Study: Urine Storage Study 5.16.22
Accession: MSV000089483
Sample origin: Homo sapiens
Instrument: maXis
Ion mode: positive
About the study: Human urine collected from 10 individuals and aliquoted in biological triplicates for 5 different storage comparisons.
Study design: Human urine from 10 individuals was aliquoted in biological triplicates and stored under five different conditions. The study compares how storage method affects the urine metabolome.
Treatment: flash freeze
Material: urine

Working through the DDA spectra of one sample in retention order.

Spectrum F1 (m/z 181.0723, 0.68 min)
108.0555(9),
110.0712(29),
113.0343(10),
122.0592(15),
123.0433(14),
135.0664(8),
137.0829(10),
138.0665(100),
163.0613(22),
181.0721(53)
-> [M+H]+, C7H8N4O2, Cn1cnc2c1c(=O)[nH]c(=O)n2C, Theobromine [level 2]. (Organoheterocyclic compounds / Imidazopyrimidines).
Peak assignments: m/z 108.0555 C5H6N3+ (loss of C2H3NO2); m/z 110.0712 C5H8N3+ (loss of C2HNO2); m/z 113.0343 C4H5N2O2+ (loss of C3H4N2); m/z 135.0664 C6H7N4+ (loss of CH2O2); m/z 137.0829 C6H9N4+ (loss of CO2); m/z 138.0665 C6H8N3O+ (loss of HNCO); m/z 163.0613 C7H7N4O+ (loss of H2O); m/z 181.0721 C7H9N4O2+ precursor

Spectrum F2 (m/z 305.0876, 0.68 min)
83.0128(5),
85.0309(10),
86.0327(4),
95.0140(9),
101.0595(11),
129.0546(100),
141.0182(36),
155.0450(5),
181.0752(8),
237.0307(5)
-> Ion C12H17O9+, likely [M+H]+ of C12H16O9; structure open. Class: Organooxygen compounds.
Possible structures for C12H16O9 [M+H]+ (probability): CC1=C(OC2OC(C(=O)O)C(O)C(O)C2O)C(=O)C(C)O1 (in silico) (16%); other (84%)
Peak assignments: m/z 83.0128 C4H3O2+; m/z 101.0595 C5H9O2+; m/z 129.0546 C6H9O3+ (loss of C6H8O6); m/z 141.0182 C6H5O4+ (loss of C6H12O5)

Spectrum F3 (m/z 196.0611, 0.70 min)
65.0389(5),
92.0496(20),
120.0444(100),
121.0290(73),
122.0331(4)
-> Ion C9H10NO4+, likely [M+H]+ of C9H9NO4; structure open. Class: Benzene and substituted derivatives.
Possible structures for C9H9NO4 [M+H]+ (probability): Salicyluric acid, O=C(O)CNC(=O)c1ccccc1O (9%); 4-Hydroxyhippuric acid, O=C(O)CNC(=O)c1ccc(O)cc1 (5%); m-Hydroxyhippuric acid, O=C(O)CNC(=O)c1cccc(O)c1 (4%); other (82%)
Peak assignments: m/z 65.0389 C5H5+ (loss of C4H5NO4); m/z 92.0496 C6H6N+ (loss of C3H4O4); m/z 120.0444 C7H6NO+ (loss of C2H4O3); m/z 121.0290 C7H5O2+ (loss of C2H5NO2)

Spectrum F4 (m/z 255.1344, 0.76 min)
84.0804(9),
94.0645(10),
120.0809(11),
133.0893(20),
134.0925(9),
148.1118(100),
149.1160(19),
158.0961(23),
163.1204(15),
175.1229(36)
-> Ion C12H19N2O4+, likely [M+H]+ of C12H18N2O4; structure open.
Possible structures for C12H18N2O4 [M+H]+ (probability): pyrraline, NC(CCCCn1c(C=O)ccc1CO)C(=O)O (30%); other (70%)
Peak assignments: m/z 84.0804 C5H10N+ (loss of C7H9NO4); m/z 94.0645 C6H8N+ (loss of C6H11NO4); m/z 120.0809 C8H10N+ (loss of C4H9NO4); m/z 133.0893 C9H11N+•; m/z 148.1118 C10H14N+ (loss of C2H5NO4); m/z 158.0961 C11H12N+ (loss of CH7NO4); m/z 175.1229 C11H15N2+ (loss of CH4O4)

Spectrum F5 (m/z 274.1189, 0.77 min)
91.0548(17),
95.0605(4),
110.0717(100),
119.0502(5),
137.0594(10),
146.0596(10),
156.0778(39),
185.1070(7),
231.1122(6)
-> Ion C14H16N3O3+, likely [M+H]+ of C14H15N3O3; structure open. Class: Carboxylic acids and derivatives.
Possible structures for C14H15N3O3 [M+H]+ (probability): O=C(Cc1ccccc1)NC(Cc1cnc[nH]1)C(=O)O (49%); other (51%)
Peak assignments: m/z 91.0548 C7H7+ (loss of C7H9N3O3); m/z 95.0605 C5H7N2+ (loss of C9H9NO3); m/z 110.0717 C5H8N3+ (loss of C9H8O3); m/z 119.0502 C8H7O+ (loss of C6H9N3O2); m/z 137.0594 C8H9O2+ (loss of C6H7N3O); m/z 146.0596 C9H8NO+ (loss of C5H8N2O2); m/z 156.0778 C6H10N3O2+ (loss of C8H6O); m/z 185.1070 C12H13N2+ (loss of C2H3NO3); m/z 231.1122 C13H15N2O2+ (loss of HNCO)

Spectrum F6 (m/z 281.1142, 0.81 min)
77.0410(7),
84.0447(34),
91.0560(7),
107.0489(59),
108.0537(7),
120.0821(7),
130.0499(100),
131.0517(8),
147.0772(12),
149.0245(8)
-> Ion C13H17N2O5+, likely [M+H]+ of C13H16N2O5; structure open. Class: Carboxylic acids and derivatives.
Possible structures for C13H16N2O5 [M+H]+ (probability): NC(=O)CCC(NC(=O)Cc1ccc(O)cc1)C(=O)O (in silico) (21%); 3-hydroxyphenylacetoylglutamine, NC(=O)CCC(NC(=O)Cc1cccc(O)c1)C(=O)O (8%); other (71%)
Peak assignments: m/z 84.0447 C4H6NO+ (loss of C9H11NO4); m/z 107.0489 C7H7O+ (loss of C6H10N2O4); m/z 130.0499 C5H8NO3+ (loss of C8H9NO2); m/z 147.0772 C5H11N2O3+ (loss of C8H6O2)

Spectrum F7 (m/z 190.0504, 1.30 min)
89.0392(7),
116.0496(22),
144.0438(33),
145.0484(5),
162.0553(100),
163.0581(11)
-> [M+H]+ of Kynurenic acid (C10H7NO3); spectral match. O=C(O)c1cc(=O)c2ccccc2[nH]1 Ambiguous: 1-oxo-1,2-dihydroisoquinoline-3-carboxylic acid (O=C(O)c1cc2ccccc2c(=O)[nH]1) fits too.
Peak assignments: m/z 89.0392 C7H5+ (loss of C3H3NO3); m/z 116.0496 C8H6N+ (loss of C2H2O3); m/z 144.0438 C9H6NO+ (loss of CH2O2); m/z 162.0553 C9H8NO2+ (loss of CO)

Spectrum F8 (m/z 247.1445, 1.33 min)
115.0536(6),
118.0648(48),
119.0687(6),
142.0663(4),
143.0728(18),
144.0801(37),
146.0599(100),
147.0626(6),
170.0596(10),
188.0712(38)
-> Ion formula C14H19N2O2+; adduct and structure open.
Peak assignments: m/z 115.0536 C9H7+ (loss of C5H12N2O2); m/z 118.0648 C8H8N+ (loss of C6H11NO2); m/z 143.0728 C10H9N+•; m/z 144.0801 C10H10N+ (loss of C4H9NO2); m/z 146.0599 C9H8NO+ (loss of C5H11NO); m/z 170.0596 C11H8NO+ (loss of C3H11NO); m/z 188.0712 C11H10NO2+ (loss of C3H9N)

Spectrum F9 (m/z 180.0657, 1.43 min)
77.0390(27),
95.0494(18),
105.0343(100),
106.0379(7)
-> Ion formula C9H10NO3+; adduct and structure open. Class: Benzene and substituted derivatives.
Peak assignments: m/z 77.0390 C6H5+ (loss of C3H5NO3); m/z 95.0494 C6H7O+ (loss of C3H3NO2); m/z 105.0343 C7H5O+ (loss of C2H5NO2)

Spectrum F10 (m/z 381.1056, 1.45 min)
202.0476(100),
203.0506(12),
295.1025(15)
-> Ion formula C18H18N2NaO6+; adduct and structure open. Class: Benzene and substituted derivatives.
Peak assignments: m/z 202.0476 C9H9NNaO3+ (loss of C9H9NO3)

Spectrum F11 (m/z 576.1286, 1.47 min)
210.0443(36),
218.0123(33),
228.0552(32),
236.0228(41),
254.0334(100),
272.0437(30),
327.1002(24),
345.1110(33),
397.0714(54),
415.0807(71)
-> No confident match or formula.

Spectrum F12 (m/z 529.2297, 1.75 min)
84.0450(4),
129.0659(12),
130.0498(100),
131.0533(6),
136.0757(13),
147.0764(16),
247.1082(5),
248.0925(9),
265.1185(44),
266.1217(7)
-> Ion formula C26H33N4O8+; adduct and structure open.
Possible structures for C13H16N2O4 [2M+H]+ (probability): Phenylacetylglutamine, NC(=O)CCC(NC(=O)Cc1ccccc1)C(=O)O (30%); other (70%)
Peak assignments: m/z 84.0450 C4H6NO+; m/z 129.0659 C5H9N2O2+; m/z 130.0498 C5H8NO3+; m/z 136.0757 C8H10NO+; m/z 147.0764 C5H11N2O3+; m/z 247.1082 C13H15N2O3+; m/z 248.0925 C13H14NO4+; m/z 265.1185 C13H17N2O4+

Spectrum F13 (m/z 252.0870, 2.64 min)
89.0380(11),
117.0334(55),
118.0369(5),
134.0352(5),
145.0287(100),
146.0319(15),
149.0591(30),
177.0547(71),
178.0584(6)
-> Ion formula C12H14NO5+; adduct and structure open.
Peak assignments: m/z 89.0380 C7H5+ (loss of C5H9NO5); m/z 117.0334 C8H5O+ (loss of C4H9NO4); m/z 145.0287 C9H5O2+ (loss of C3H9NO3); m/z 149.0591 C9H9O2+ (loss of C3H5NO3); m/z 177.0547 C10H9O3+ (loss of C2H5NO2)

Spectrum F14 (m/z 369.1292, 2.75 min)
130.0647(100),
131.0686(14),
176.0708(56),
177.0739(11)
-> Ion C16H21N2O8+, likely [M+NH4]+ of C16H17NO8; structure open.
Possible structures for C16H17NO8 [M+NH4]+ (probability): O=C(O)Cc1cn(C2OC(C(=O)O)C(O)C(O)C2O)c2ccccc12 (in silico) (13%); Indolylacetylglucuronide, O=C(Cc1c[nH]c2ccccc12)OC1OC(C(=O)O)C(O)C(O)C1O (5%); other (82%)
Peak assignments: m/z 130.0647 C9H8N+; m/z 176.0708 C10H10NO2+ (loss of C6H11NO6)

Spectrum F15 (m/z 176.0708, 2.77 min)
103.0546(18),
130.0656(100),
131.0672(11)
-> Ion formula C10H10NO2+; adduct and structure open. Class: Indoles and derivatives.
Peak assignments: m/z 103.0546 C8H7+ (loss of C2H3NO2); m/z 130.0656 C9H8N+ (loss of CH2O2)

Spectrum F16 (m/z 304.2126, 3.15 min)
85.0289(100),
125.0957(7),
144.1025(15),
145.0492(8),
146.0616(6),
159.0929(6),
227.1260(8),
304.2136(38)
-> acylcarnitine; CAR 8:0;O; C15H29NO5; [M+H]+.
Peak assignments: m/z 85.0289 C4H5O2+; m/z 125.0957 C8H13O+ (loss of C7H17NO4); m/z 144.1025 C7H14NO2+ (loss of C8H16O3); m/z 145.0492 C6H9O4+ (loss of C9H21NO); m/z 304.2136 C15H30NO5+ precursor

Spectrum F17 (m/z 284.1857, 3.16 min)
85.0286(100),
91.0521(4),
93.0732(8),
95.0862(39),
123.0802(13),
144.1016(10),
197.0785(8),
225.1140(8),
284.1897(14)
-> Ion formula C15H26NO4+; adduct and structure open. Class: Fatty Acyls.
Peak assignments: m/z 85.0286 C4H5O2+ (loss of C11H21NO2); m/z 95.0862 C7H11+ (loss of C8H15NO4); m/z 123.0802 C8H11O+ (loss of C7H15NO3); m/z 144.1016 C7H14NO2+ (loss of C8H12O2)

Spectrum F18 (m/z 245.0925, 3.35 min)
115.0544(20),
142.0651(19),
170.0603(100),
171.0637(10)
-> Ion C13H13N2O3+, likely [M+H]+ of C13H12N2O3; structure open.
Possible structures for C13H12N2O3 [M+H]+ (probability): Indolyl-3-acryloylglycine, O=C(O)CNC(=O)C=Cc1c[nH]c2ccccc12 (30%); 2-[3-(1H-indol-2-yl)prop-2-enoylamino]acetic acid, O=C(O)CNC(=O)C=Cc1cc2ccccc2[nH]1 (18%); other (52%)
Peak assignments: m/z 115.0544 C9H7+ (loss of C4H6N2O3); m/z 142.0651 C10H8N+ (loss of C3H5NO3); m/z 170.0603 C11H8NO+ (loss of C2H5NO2)

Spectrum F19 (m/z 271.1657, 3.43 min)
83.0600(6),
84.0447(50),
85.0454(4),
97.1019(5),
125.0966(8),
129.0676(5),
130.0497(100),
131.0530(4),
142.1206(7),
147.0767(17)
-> Ion C13H23N2O4+, likely [M+H]+ of C13H22N2O4; structure open. Class: Carboxylic acids and derivatives.
Peak assignments: m/z 83.0600 C4H7N2+ (loss of C9H16O4); m/z 84.0447 C4H6NO+ (loss of C9H17NO3); m/z 97.1019 C7H13+ (loss of C6H10N2O4); m/z 125.0966 C8H13O+ (loss of C5H10N2O3); m/z 130.0497 C5H8NO3+ (loss of C8H15NO); m/z 147.0767 C5H11N2O3+ (loss of C8H12O)

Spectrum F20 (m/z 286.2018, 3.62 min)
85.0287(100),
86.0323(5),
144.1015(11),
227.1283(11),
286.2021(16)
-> Ion formula C15H28NO4+; adduct and structure open. Class: Fatty Acyls.
Peak assignments: m/z 85.0287 C4H5O2+; m/z 144.1015 C7H14NO2+ (loss of C8H14O2); m/z 227.1283 C12H19O4+ (loss of C3H9N); m/z 286.2021 C15H28NO4+ precursor

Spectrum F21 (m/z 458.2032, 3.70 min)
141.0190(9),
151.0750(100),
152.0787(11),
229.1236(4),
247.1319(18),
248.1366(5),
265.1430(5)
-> Ion C21H32NO10+, likely [M+NH4]+ of C21H28O10; structure open. Class: Organooxygen compounds.
Possible structures for C21H28O10 [M+NH4]+ (probability): gamma-CEHC glucuronide, Cc1c(OC2OC(C(=O)O)C(O)C(O)C2O)cc2c(c1C)OC(C)(CCC(=O)O)CC2 (45%); other (55%)
Peak assignments: m/z 141.0190 C6H5O4+; m/z 151.0750 C9H11O2+; m/z 265.1430 C15H21O4+ (loss of C6H11NO6)

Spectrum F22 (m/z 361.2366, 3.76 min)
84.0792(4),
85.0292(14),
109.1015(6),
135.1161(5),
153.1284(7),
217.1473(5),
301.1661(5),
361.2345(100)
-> No confident match or formula.

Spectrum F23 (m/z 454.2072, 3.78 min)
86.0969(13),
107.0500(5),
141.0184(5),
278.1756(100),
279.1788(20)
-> Ion C22H32NO9+, likely [M+H]+ of C22H31NO9; structure open. Class: Organooxygen compounds.
Possible structures for C22H31NO9 [M+H]+ (probability): O=C(O)C1OC(Oc2cc(CCCCC(=O)N3CCCCC3)ccc2O)C(O)C(O)C1O (in silico) (12%); O=C(O)C1OC(Oc2ccc(CCCCC(=O)N3CCCCC3)cc2O)C(O)C(O)C1O (in silico) (10%); other (78%)
Peak assignments: m/z 86.0969 C5H12N+; m/z 107.0500 C7H7O+; m/z 141.0184 C6H5O4+; m/z 278.1756 C16H24NO3+ (loss of C6H8O6)

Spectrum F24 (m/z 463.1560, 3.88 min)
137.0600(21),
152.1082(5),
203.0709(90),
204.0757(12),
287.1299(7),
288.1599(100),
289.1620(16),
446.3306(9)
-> Unknown.

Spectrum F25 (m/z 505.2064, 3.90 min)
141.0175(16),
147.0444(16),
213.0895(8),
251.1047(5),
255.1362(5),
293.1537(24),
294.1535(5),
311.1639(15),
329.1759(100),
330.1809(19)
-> Ion C26H33O10+, likely [M+H]+ of C26H32O10; structure open.
Peak assignments: m/z 141.0175 C6H5O4+; m/z 147.0444 C9H7O2+; m/z 293.1537 C20H21O2+; m/z 311.1639 C20H23O3+ (loss of C6H10O7); m/z 329.1759 C20H25O4+ (loss of C6H8O6)

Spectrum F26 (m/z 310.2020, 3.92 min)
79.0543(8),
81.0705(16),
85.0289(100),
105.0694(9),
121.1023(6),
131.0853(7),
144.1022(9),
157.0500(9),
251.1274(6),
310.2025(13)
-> [M+H]+ of CAR 10:3, C17H27NO4 (rule-based lipid annotation). Double-bond position and branching are not determined.
Peak assignments: m/z 79.0543 C6H7+; m/z 81.0705 C6H9+; m/z 85.0289 C4H5O2+; m/z 105.0694 C8H9+; m/z 131.0853 C10H11+ (loss of C7H17NO4); m/z 144.1022 C7H14NO2+ (loss of C10H14O2); m/z 157.0500 C7H9O4+ (loss of C10H19N); m/z 251.1274 C14H19O4+ (loss of C3H9N); m/z 310.2025 C17H28NO4+ precursor

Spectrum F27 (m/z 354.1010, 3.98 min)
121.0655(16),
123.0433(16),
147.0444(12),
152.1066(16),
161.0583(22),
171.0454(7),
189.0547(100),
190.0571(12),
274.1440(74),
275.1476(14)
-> Ion C16H20NO6S+, likely [M+H]+ of C16H19NO6S; structure open.
Possible structures for C16H19NO6S [M+H]+ (probability): O=C(C=CC=Cc1ccc(O)c(OS(=O)(=O)O)c1)N1CCCCC1 (in silico) (8%); O=C(C=CC=Cc1ccc(OS(=O)(=O)O)c(O)c1)N1CCCCC1 (in silico) (7%); other (85%)
Peak assignments: m/z 121.0655 C8H9O+; m/z 123.0433 C7H7O2+; m/z 147.0444 C9H7O2+; m/z 152.1066 C9H14NO+; m/z 189.0547 C11H9O3+ (loss of C5H11NO3S); m/z 274.1440 C16H20NO3+ (loss of SO3)

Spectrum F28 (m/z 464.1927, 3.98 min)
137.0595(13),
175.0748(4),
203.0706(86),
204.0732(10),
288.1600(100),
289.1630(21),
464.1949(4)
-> Ion C23H30NO9+, likely [M+H]+ of C23H29NO9; structure open.
Possible structures for C23H29NO9 [M+H]+ (probability): COc1cc(C=CC=CC(=O)N2CCCCC2)ccc1OC1OC(C(=O)O)C(O)C(O)C1O (in silico) (21%); COc1ccc(C=CC=CC(=O)N2CCCCC2)cc1OC1OC(C(=O)O)C(O)C(O)C1O (in silico) (3%); other (76%)
Peak assignments: m/z 137.0595 C8H9O2+; m/z 175.0748 C11H11O2+; m/z 203.0706 C12H11O3+; m/z 288.1600 C17H22NO3+ (loss of C6H8O6); m/z 464.1949 C23H30NO9+ precursor

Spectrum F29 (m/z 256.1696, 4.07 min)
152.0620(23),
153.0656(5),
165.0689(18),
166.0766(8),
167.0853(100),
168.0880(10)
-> Ion formula C17H22NO+; adduct and structure open. Class: Benzene and substituted derivatives.
Peak assignments: m/z 152.0620 C12H8+•; m/z 167.0853 C13H11+ (loss of C4H11NO)

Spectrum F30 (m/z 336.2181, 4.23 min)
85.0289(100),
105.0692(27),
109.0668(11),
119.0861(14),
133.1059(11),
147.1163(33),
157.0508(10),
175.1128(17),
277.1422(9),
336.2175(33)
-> Ion formula C19H30NO4+; adduct and structure open. Class: Fatty Acyls.
Peak assignments: m/z 85.0289 C4H5O2+; m/z 105.0692 C8H9+; m/z 119.0861 C9H11+; m/z 147.1163 C11H15+ (loss of C8H15NO4); m/z 175.1128 C12H15O+ (loss of C7H15NO3); m/z 336.2175 C19H30NO4+ precursor

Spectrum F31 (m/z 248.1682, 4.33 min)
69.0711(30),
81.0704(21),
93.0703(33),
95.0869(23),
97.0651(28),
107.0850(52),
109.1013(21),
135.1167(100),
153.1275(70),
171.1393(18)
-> Ion formula C12H26NO2S+; adduct and structure open. Another ion of the same compound would help confirm this.
Peak assignments: m/z 81.0704 C6H9+ (loss of C6H17NO2S); m/z 93.0703 C7H9+ (loss of C5H17NO2S); m/z 97.0651 C6H9O+ (loss of C6H17NOS); m/z 107.0850 C8H11+ (loss of C4H15NO2S); m/z 109.1013 C8H13+ (loss of C4H13NO2S); m/z 135.1167 C10H15+ (loss of C2H11NO2S); m/z 153.1275 C10H17O+ (loss of C2H9NOS)

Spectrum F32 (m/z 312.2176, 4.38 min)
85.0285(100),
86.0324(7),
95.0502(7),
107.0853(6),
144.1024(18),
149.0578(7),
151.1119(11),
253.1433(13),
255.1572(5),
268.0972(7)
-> Fragments are those of a acylcarnitine. Mass fits CAR 10:2, C17H29NO4, as [M+H]+.
Peak assignments: m/z 85.0285 C4H5O2+; m/z 95.0502 C6H7O+; m/z 107.0853 C8H11+; m/z 144.1024 C7H14NO2+ (loss of C10H16O2); m/z 151.1119 C10H15O+ (loss of C7H15NO3); m/z 253.1433 C14H21O4+ (loss of C3H9N)

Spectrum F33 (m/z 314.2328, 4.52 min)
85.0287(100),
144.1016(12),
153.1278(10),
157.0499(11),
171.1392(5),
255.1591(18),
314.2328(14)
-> [M+H]+ of CAR 10:1, C17H31NO4 (rule-based lipid annotation).
Peak assignments: m/z 85.0287 C4H5O2+; m/z 144.1016 C7H14NO2+ (loss of C10H18O2); m/z 153.1278 C10H17O+ (loss of C7H15NO3); m/z 157.0499 C7H9O4+ (loss of C10H23N); m/z 255.1591 C14H23O4+ (loss of C3H9N); m/z 314.2328 C17H32NO4+ precursor

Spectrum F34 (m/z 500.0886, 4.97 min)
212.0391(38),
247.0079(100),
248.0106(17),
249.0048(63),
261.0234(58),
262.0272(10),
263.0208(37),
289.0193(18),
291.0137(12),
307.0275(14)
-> Ion formula C22H24Cl2NO8+; adduct and structure open.
Peak assignments: m/z 212.0391 C14H9Cl+•; m/z 247.0079 C14H9Cl2+; m/z 261.0234 C15H11Cl2+; m/z 289.0193 C16H11Cl2O+; m/z 291.0137 C13H7O8+

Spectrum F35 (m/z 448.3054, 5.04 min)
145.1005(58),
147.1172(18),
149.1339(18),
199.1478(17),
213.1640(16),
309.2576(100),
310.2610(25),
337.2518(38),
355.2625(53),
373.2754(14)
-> Ion formula C26H42NO5+; adduct and structure open. Class: Steroids and steroid derivatives.
Peak assignments: m/z 145.1005 C11H13+; m/z 147.1172 C11H15+; m/z 199.1478 C15H19+; m/z 213.1640 C16H21+; m/z 309.2576 C23H33+ (loss of C3H9NO5); m/z 337.2518 C24H33O+ (loss of C2H9NO4); m/z 355.2625 C24H35O2+ (loss of C2H7NO3)

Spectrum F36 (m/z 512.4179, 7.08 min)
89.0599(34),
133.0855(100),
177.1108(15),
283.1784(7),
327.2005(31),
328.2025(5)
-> Ion C26H58NO8+, likely [M+NH4]+ of C26H54O8; structure open. Class: Organooxygen compounds.
Possible structures for C26H54O8 [M+NH4]+ (probability): Dodecylheptaglycol, CCCCCCCCCCCCOCCOCCOCCOCCOCCOCCOCCO (38%); CCCCCCCCCCC(C)OCCOCCOCCOCCOCCOCCOCCO (in silico) (4%); CCCCCCCC(CCCC)OCCOCCOCCOCCOCCOCCOCCO (4%); other (54%)
Peak assignments: m/z 89.0599 C4H9O2+; m/z 133.0855 C6H13O3+

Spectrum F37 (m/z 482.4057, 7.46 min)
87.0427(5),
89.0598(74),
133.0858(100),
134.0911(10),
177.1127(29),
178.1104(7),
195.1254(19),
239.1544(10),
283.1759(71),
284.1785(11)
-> Ion C25H56NO7+, likely [M+NH4]+ of C25H52O7; structure open. Class: Organooxygen compounds.
Possible structures for C25H52O7 [M+NH4]+ (probability): CCCCCCCCCCCCCOCCOCCOCCOCCOCCOCCO (28%); CCCCCCCCCCCC(C)OCCOCCOCCOCCOCCOCCO (in silico) (6%); other (66%)
Peak assignments: m/z 195.1254 C11H17NO2+•; m/z 283.1759 C12H27O7+ (loss of C13H29N)

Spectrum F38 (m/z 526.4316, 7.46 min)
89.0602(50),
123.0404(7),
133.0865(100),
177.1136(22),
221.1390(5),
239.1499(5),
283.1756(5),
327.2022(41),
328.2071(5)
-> Ion C27H60NO8+, likely [M+NH4]+ of C27H56O8; structure open. Class: Organooxygen compounds.
Possible structures for C27H56O8 [M+NH4]+ (probability): CCCCCCCCCCCCCOCCOCCOCCOCCOCCOCCOCCO (19%); CCCCCCCCCCCC(C)OCCOCCOCCOCCOCCOCCOCCO (in silico) (10%); other (71%)
Peak assignments: m/z 239.1499 C10H23O6+; m/z 283.1756 C12H27O7+; m/z 327.2022 C14H31O8+ (loss of C13H29N)
